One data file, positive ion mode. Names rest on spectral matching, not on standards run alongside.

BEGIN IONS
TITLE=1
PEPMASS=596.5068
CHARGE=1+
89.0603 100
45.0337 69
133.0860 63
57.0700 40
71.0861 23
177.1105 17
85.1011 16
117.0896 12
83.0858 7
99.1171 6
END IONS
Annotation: C32H70NO8+; most likely C32H66O8 as [M+NH4]+. No structure assigned. Class: Organooxygen compounds. (p = 0.90). Retention 15.9 min.
Chance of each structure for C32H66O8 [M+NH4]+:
CCCCCCCCCCCCCCCCCCOCCOCCOCCOCCOCCOCCOCCO: 46%
other: 54%
Peaks:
m/z 45.0337 C2H5O+
m/z 57.0700 C4H9+
m/z 71.0861 C5H11+
m/z 83.0858 C6H11+
m/z 85.1011 C6H13+
m/z 99.1171 C7H15+

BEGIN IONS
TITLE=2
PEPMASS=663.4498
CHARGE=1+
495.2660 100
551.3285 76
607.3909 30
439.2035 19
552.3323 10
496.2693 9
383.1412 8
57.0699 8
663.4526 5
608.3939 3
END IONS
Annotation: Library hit: Tris(2,4-di-tert-butylphenyl)phosphate; C42H63O4P; [M+H]+; CC(C)(C)c1ccc(OP(=O)(Oc2ccc(C(C)(C)C)cc2C(C)(C)C)Oc2ccc(C(C)(C)C)cc2C(C)(C)C)c(C(C)(C)C)c1. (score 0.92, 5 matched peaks). Retention 16.6 min.
Peaks:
m/z 383.1412 C22H24O4P+
m/z 439.2035 C26H32O4P+
m/z 495.2660 C30H40O4P+
m/z 551.3285 C34H48O4P+
m/z 607.3909 C38H56O4P+ (loss of C4H8)
m/z 663.4526 C42H64O4P+ (precursor)

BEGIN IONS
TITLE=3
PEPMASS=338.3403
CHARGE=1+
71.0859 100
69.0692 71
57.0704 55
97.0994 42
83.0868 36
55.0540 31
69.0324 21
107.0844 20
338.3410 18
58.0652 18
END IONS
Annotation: The ion is C22H44NO+. (p = 1.00). Retention 16.4 min.
Peaks:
m/z 55.0540 C4H7+
m/z 57.0704 C4H9+
m/z 58.0652 C3H8N+
m/z 69.0692 C5H9+
m/z 71.0859 C5H11+
m/z 338.3410 C22H44NO+ (precursor)

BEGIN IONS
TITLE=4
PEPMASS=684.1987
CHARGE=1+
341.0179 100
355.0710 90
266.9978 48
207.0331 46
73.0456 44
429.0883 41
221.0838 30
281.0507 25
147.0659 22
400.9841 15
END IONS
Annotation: No confident match or formula. Retention 16.6 min.

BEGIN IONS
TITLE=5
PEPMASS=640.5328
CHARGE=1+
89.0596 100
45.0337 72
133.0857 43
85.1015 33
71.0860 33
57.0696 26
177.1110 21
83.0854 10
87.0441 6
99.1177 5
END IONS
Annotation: C34H74NO9+; most likely C34H70O9 as [M+NH4]+. No structure assigned. Class: Organooxygen compounds. (p = 0.98). Retention 15.9 min.
Chance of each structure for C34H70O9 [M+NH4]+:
CCCCCCCCCCCCCCCCCCOCCOCCOCCOCCOCCOCCOCCOCCO: 47%
other: 53%
Peaks:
m/z 45.0337 C2H5O+
m/z 57.0696 C4H9+
m/z 71.0860 C5H11+
m/z 83.0854 C6H11+
m/z 85.1015 C6H13+
m/z 87.0441 C4H7O2+
m/z 99.1177 C7H15+

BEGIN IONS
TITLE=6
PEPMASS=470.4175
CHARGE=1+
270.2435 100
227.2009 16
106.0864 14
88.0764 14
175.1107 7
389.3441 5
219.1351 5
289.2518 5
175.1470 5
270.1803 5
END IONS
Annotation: C28H56NO4+; most likely C28H55NO4 as [M+H]+. No structure assigned. Class: Fatty Acyls. (p = 0.93). Retention 16.2 min.
Chance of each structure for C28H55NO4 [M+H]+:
2-[dodecanoyl(2-hydroxyethyl)amino]ethyl dodecanoate, CCCCCCCCCCCC(=O)OCCN(CCO)C(=O)CCCCCCCCCCC: 43%
2-(2-dodecanoyloxyethylamino)ethyl dodecanoate, CCCCCCCCCCCC(=O)OCCNCCOC(=O)CCCCCCCCCCC: 8%
other: 49%
Peaks:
m/z 88.0764 C4H10NO+
m/z 106.0864 C4H12NO2+
m/z 227.2009 C14H27O2+
m/z 270.2435 C16H32NO2+

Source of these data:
Source: Sandwithia guyanensis
Acquired on: 6520 Quadrupole Time-of-Flight LC/MS
Study design: Untargeted LC-MS/MS profiling of a Sandwithia guyanensis bark extract and its chromatographic fractions. The runs are fractions of one extract, so no group comparison is designed.
Preparation in this study: Bark extract fractionated chromatographically; fractions analysed by LC-MS/MS in positive mode on an Agilent 6520 QTOF.
Material: bark
Fraction: F13
Data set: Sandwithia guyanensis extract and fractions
Tags: Sandwithia, Euphorbiaceae
